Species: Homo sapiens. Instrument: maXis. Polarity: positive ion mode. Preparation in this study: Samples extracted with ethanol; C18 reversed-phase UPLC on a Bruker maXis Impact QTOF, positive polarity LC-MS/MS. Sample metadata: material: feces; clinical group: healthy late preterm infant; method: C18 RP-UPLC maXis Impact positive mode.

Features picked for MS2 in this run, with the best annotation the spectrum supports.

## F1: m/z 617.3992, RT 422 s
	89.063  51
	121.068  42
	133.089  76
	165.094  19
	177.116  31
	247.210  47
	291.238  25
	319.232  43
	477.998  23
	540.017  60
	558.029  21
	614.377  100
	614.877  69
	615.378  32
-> Unknown.

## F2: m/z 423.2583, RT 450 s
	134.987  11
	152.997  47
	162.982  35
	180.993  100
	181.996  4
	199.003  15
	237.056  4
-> Unassigned.

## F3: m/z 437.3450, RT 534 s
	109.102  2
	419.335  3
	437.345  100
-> Ion formula C30H45O2+; adduct and structure open. (p = 0.99).
Peaks:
  m/z 109.102 C8H13+
  m/z 419.335 C30H43O+ loss of H2O
  m/z 437.345 precursor

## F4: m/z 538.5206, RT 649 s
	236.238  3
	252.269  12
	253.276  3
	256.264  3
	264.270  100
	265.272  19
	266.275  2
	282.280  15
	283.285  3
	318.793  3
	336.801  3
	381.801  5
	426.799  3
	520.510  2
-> Fragments are those of a ceramide. Mass fits Cer 18:1;O2/16:0, C34H67NO3, as [M+H]+. Double-bond positions are not determined.
Peaks:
  m/z 252.269 C17H34N+
  m/z 264.270 C18H34N+
  m/z 282.280 C18H36NO+
